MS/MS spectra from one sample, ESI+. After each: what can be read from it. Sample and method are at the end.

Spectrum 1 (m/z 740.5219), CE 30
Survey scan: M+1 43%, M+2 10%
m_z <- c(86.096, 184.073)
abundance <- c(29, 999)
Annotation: The ion is C41H75NO8P+. Estimated probability 0.99. Retention 438 s.
Peak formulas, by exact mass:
  184.073: C5H15NO4P+

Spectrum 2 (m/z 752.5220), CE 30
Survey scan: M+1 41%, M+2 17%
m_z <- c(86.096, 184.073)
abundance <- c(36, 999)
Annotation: Ion C42H75NO8P+, likely [M+H]+ of C42H74NO8P; structure open. Likely class: Glycerophospholipids. Estimated probability 0.99. Retention 438 s.
Peak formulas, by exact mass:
  184.073: C5H15NO4P+

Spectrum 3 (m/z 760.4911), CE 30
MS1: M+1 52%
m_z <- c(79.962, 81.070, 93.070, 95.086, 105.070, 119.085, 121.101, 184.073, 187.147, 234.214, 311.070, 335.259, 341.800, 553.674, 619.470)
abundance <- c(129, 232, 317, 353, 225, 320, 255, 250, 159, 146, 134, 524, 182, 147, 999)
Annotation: The ion is C43H71NO8P+. Likely class: Glycerophospholipids. Estimated probability 0.98. Retention 439 s.
Peak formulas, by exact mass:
  81.070: C6H9+
  93.070: C7H9+
  95.086: C7H11+
  105.070: C8H9+
  119.085: C9H11+
  121.101: C9H13+
  184.073: C5H15NO4P+
  187.147: C14H19+
  311.070: C21H11O3+
  619.470: C41H63O4+

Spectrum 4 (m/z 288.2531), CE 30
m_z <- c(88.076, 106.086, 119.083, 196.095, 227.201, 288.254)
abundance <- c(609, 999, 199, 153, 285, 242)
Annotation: [M+H]+ of C16H33NO3: Lauryl diethanolamide, CCCCCCCCCCCC(=O)N(CCO)CCO, or an isomer much like it. Likely class: Fatty Acyls. Estimated probability 0.98. Retention 439 s.
Structure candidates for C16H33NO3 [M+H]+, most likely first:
  16% Lauryl diethanolamide, CCCCCCCCCCCC(=O)N(CCO)CCO
  84% something else
Peak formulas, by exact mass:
  88.076: C4H10NO+
  106.086: C4H12NO2+
  227.201: C14H27O2+ loss of C2H7NO
  288.254: precursor

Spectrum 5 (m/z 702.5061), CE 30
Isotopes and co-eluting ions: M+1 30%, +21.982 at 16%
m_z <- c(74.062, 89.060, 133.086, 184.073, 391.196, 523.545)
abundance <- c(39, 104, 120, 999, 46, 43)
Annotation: PC 30:2, C38H72NO8P, [M+H]+; phosphatidylcholine by its class-specific fragments. Only the total of carbons and double bonds is known. Retention 440 s.
Peak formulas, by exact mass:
  184.073: C5H15NO4P+
  523.545: C35H71O2+

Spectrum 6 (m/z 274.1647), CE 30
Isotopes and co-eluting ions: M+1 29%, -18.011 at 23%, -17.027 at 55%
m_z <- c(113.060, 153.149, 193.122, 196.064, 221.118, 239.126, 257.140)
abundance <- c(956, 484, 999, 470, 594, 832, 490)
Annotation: Ion C13H24NO5+, likely [M+NH4]+ of C13H20O5; structure open. Estimated probability 0.93. Retention 440 s.
Peak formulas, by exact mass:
  113.060: C6H9O2+
  193.122: C12H17O2+ loss of CH7NO3
  221.118: C13H17O3+ loss of 2 H2O + NH3

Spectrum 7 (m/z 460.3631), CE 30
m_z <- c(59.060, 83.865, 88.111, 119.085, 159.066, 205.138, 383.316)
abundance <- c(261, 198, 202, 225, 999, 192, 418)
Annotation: The ion is C25H50NO6+. Estimated probability 0.96. Retention 440 s.
Peak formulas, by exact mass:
  119.085: C9H11+
  159.066: C7H11O4+
  383.316: C23H43O4+ loss of C2H7NO2

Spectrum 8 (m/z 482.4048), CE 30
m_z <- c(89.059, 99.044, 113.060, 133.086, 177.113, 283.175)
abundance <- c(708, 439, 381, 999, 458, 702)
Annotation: Ion C25H56NO7+, likely [M+NH4]+ of C25H52O7; structure open. Likely class: Organooxygen compounds. Estimated probability 0.91. Retention 440 s.
Structure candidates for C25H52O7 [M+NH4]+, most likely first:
  28% CCCCCCCCCCCCCOCCOCCOCCOCCOCCOCCO
  6% CCCCCCCCCCCC(C)OCCOCCOCCOCCOCCOCCO (in silico)
  66% something else
Peak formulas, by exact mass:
  99.044: C5H7O2+
  113.060: C6H9O2+
  283.175: C12H27O7+

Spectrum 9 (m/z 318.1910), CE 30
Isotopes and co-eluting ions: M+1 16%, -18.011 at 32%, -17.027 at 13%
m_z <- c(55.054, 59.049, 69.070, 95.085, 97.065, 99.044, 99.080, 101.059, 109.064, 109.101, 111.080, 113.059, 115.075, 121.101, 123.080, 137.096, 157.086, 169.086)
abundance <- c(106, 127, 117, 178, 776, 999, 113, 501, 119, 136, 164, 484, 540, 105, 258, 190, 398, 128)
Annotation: The ion is C15H28NO6+. Estimated probability 0.94. Retention 441 s.
Peak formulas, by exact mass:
  55.054: C4H7+
  59.049: C3H7O+
  69.070: C5H9+
  95.085: C7H11+
  97.065: C6H9O+
  99.044: C5H7O2+
  99.080: C6H11O+
  101.059: C5H9O2+
  109.064: C7H9O+
  109.101: C8H13+
  111.080: C7H11O+
  113.059: C6H9O2+
  115.075: C6H11O2+
  121.101: C9H13+
  123.080: C8H11O+
  137.096: C9H13O+
  157.086: C8H13O3+
  169.086: C9H13O3+

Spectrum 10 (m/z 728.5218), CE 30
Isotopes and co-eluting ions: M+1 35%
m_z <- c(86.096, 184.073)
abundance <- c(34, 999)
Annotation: Lipid PC 32:3 (C40H74NO8P, [M+H]+); chains and positions are not fixed. Estimated probability 0.97. Retention 441 s.
Peak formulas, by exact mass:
  184.073: C5H15NO4P+

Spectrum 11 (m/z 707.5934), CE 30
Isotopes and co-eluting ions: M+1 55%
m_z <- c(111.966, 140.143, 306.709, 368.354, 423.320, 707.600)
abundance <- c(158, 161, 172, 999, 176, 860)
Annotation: Not annotated. Retention 442 s.

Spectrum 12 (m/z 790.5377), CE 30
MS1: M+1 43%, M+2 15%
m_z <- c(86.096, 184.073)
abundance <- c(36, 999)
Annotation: Tentative composition C45H77NO8P+. Retention 442 s.
Peak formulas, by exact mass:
  184.073: C5H15NO4P+

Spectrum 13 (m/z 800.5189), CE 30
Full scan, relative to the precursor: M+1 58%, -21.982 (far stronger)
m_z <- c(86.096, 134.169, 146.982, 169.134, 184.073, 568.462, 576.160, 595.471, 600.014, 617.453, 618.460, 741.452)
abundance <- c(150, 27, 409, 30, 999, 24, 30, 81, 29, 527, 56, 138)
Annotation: The ion is C44H76NNaO8P+. Likely class: Glycerophospholipids. Estimated probability 0.98. Retention 442 s.
Peak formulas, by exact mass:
  86.096: C5H12N+
  146.982: C2H5NaO4P+
  595.471: C39H63O4+
  618.460: C35H66NNaO4P+

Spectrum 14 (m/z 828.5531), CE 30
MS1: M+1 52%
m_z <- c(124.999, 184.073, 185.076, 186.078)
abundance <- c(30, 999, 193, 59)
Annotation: Ion C48H79NO8P+, likely [M+H]+ of C48H78NO8P; structure open. Likely class: Glycerophospholipids. Estimated probability 0.99. Retention 443 s.
Peak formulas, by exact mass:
  184.073: C5H15NO4P+

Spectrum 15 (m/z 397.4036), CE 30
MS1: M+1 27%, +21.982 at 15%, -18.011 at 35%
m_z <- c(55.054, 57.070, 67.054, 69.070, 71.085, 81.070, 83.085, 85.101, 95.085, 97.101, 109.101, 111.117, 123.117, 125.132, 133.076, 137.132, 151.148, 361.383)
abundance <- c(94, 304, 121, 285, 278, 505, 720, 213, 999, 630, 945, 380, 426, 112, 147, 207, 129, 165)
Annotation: The ion is C26H53O2+. Likely class: Fatty Acyls. Estimated probability 1.00. Retention 444 s.
Peak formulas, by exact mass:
  55.054: C4H7+
  57.070: C4H9+
  67.054: C5H7+
  69.070: C5H9+
  71.085: C5H11+
  81.070: C6H9+
  83.085: C6H11+
  85.101: C6H13+
  95.085: C7H11+
  97.101: C7H13+
  109.101: C8H13+
  111.117: C8H15+
  123.117: C9H15+
  125.132: C9H17+
  137.132: C10H17+
  151.148: C11H19+
  361.383: C26H49+ loss of 2 H2O

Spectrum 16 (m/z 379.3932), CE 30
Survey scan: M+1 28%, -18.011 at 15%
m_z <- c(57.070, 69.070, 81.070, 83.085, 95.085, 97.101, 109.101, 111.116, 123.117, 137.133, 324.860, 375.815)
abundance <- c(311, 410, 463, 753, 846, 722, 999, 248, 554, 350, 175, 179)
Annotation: The ion is C26H51O+. Estimated probability 0.95. Retention 444 s.
Peak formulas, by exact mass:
  57.070: C4H9+
  69.070: C5H9+
  81.070: C6H9+
  83.085: C6H11+
  95.085: C7H11+
  97.101: C7H13+
  109.101: C8H13+
  111.116: C8H15+
  123.117: C9H15+
  137.133: C10H17+

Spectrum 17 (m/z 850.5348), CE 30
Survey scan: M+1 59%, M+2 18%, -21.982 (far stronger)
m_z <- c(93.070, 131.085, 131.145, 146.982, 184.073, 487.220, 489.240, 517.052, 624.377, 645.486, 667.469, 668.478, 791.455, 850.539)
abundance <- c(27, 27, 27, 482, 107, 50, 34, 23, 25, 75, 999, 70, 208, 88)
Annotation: Ion C48H78NNaO8P+, likely [M+Na]+ of C48H78NO8P; structure open. Likely class: Glycerophospholipids. Estimated probability 0.97. Retention 444 s.
Peak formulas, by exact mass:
  146.982: C2H5NaO4P+
  487.220: C25H37NaO6P+
  645.486: C43H65O4+
  850.539: precursor

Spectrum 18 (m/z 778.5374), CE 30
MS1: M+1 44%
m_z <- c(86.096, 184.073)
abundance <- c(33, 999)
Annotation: Ion C44H77NO8P+, likely [M+H]+ of C44H76NO8P; structure open. Likely class: Glycerophospholipids. Estimated probability 0.97. Retention 445 s.
Peak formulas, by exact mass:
  184.073: C5H15NO4P+

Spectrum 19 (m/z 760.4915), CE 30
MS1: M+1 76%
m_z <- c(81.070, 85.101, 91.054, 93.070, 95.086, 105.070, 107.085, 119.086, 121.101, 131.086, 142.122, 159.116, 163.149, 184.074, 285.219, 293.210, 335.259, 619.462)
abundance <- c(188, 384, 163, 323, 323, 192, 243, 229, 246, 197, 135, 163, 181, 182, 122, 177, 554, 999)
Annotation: The ion is C43H71NO8P+. Likely class: Glycerophospholipids. Estimated probability 1.00. Retention 446 s.
Peak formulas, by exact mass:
  81.070: C6H9+
  85.101: C6H13+
  91.054: C7H7+
  93.070: C7H9+
  95.086: C7H11+
  105.070: C8H9+
  107.085: C8H11+
  119.086: C9H11+
  121.101: C9H13+
  142.122: C8H16NO+
  159.116: C12H15+
  163.149: C12H19+
  184.074: C5H15NO4P+
  293.210: C18H29O3+
  335.259: C21H35O3+

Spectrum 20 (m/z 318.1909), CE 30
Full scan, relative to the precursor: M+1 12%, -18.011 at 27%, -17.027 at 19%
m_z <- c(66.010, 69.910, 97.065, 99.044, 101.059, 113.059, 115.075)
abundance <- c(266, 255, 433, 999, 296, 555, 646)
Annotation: Ion C15H28NO6+, likely [M+NH4]+ of C15H24O6; structure open. Estimated probability 0.85. Retention 447 s.
Peak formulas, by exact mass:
  66.010: C4H2O+•
  97.065: C6H9O+
  99.044: C5H7O2+
  101.059: C5H9O2+
  113.059: C6H9O2+
  115.075: C6H11O2+

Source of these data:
Species: Caenorhabditis elegans
Instrument: Thermo Orbitrap ID-X Tribrid
Medium: NGM plates with OP50, 51 mM NaCl
Material: whole worms (day 1 adults)
Method: positive mode lipidomics, C18
Time: day 1 adult
Genotype: osm-8(dr170) mutant
Sample: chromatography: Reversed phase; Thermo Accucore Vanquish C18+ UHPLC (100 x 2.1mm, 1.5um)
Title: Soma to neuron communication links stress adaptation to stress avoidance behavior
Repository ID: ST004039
